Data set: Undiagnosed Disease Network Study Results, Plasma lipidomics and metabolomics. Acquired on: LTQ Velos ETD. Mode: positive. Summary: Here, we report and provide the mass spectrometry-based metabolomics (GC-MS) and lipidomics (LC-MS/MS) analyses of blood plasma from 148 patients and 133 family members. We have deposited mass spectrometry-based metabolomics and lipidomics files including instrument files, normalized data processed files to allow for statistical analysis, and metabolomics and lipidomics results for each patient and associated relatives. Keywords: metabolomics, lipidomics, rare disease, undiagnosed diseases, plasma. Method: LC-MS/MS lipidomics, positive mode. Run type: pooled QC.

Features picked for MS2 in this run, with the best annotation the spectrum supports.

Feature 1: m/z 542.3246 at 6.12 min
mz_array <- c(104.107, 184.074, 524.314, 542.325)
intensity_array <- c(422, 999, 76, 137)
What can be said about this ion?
LPC 20:5, C28H48NO7P, [M+H]+; lysophosphatidylcholine by its class-specific fragments. The chain is known only by its carbons and double bonds.
Assigned peaks: 542.325 precursor; 524.314 C28H47NO6P+ loss of H2O; 184.074 C5H15NO4P+; 104.107 C5H14NO+

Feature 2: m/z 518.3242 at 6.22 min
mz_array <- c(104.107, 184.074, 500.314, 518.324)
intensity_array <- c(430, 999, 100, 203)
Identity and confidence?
[M+H]+ of LPC 18:3, C26H48NO7P (rule-based lipid annotation). The chain is known only by its carbons and double bonds.
Assigned peaks: 518.324 precursor; 500.314 C26H47NO6P+ loss of H2O; 184.074 C5H15NO4P+; 104.107 C5H14NO+

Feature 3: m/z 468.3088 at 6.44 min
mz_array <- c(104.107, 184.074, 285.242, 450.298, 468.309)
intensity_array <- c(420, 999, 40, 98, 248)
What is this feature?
Level 3: LPC 14:0 | C22H46NO7P | [M+H]+.
Assigned peaks: 468.309 precursor; 450.298 C22H45NO6P+ loss of H2O; 184.074 C5H15NO4P+; 104.107 C5H14NO+

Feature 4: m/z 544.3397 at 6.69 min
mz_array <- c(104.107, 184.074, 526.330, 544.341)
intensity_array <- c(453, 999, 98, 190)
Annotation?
Fragments are those of a lysophosphatidylcholine. Mass fits LPC 20:4, C28H50NO7P, as [M+H]+. The chain is known only by its carbons and double bonds.
Assigned peaks: 544.341 precursor; 526.330 C28H49NO6P+ loss of H2O; 184.074 C5H15NO4P+; 104.107 C5H14NO+

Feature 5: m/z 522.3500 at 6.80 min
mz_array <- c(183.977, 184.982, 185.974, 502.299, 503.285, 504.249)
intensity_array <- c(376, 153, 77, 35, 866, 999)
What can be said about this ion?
No confident match or formula.

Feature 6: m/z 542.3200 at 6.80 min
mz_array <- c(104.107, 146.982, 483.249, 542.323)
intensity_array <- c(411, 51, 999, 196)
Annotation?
Likely formula C26H50NO7P ([M+Na]+, ion C26H50NNaO7P+). Likely class: Glycerophospholipids.
Assigned peaks: 542.323 precursor; 483.249 C23H41NaO7P+ loss of C3H9N; 146.982 C2H5NaO4P+; 104.107 C5H14NO+

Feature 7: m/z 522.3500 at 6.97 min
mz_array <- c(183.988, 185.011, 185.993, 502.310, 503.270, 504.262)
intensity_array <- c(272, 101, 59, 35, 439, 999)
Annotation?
No confident match or formula.

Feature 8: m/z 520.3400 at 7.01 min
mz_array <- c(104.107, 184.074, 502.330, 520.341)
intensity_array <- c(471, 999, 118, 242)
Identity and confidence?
Lipid: LPC 18:2 (C26H50NO7P, [M+H]+). The chain is known only by its carbons and double bonds.
Assigned peaks: 520.341 precursor; 502.330 C26H49NO6P+ loss of H2O; 184.074 C5H15NO4P+; 104.107 C5H14NO+

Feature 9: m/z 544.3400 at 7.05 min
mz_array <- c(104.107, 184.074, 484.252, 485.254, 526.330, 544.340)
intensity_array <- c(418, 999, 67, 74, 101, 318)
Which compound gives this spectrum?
LPC 20:4, C28H50NO7P, [M+H]+; lysophosphatidylcholine by its class-specific fragments. The chain is known only by its carbons and double bonds.
Assigned peaks: 544.340 precursor; 526.330 C28H49NO6P+ loss of H2O; 184.074 C5H15NO4P+; 104.107 C5H14NO+

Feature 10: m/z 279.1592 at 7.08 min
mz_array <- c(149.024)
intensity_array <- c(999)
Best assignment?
Putatively Dibutyl phthalate (C16H22O4, [M+H]+): CCCCOC(=O)c1ccccc1C(=O)OCCCC Regioisomers cannot be ruled out by MS2.
Assigned peaks: 149.024 C8H5O3+

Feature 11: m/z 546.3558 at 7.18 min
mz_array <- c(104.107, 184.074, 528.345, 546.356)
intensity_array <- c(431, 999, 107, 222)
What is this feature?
LPC 20:3, C28H52NO7P, [M+H]+; lysophosphatidylcholine by its class-specific fragments.
Assigned peaks: 546.356 precursor; 528.345 C28H51NO6P+ loss of H2O; 184.074 C5H15NO4P+; 104.107 C5H14NO+

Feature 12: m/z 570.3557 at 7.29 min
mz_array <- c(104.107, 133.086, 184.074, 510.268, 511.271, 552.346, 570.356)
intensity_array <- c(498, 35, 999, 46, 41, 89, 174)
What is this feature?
Lipid: LPC 22:5 (C30H52NO7P, [M+H]+). The chain is known only by its carbons and double bonds.
Assigned peaks: 570.356 precursor; 552.346 C30H51NO6P+ loss of H2O; 184.074 C5H15NO4P+; 104.107 C5H14NO+
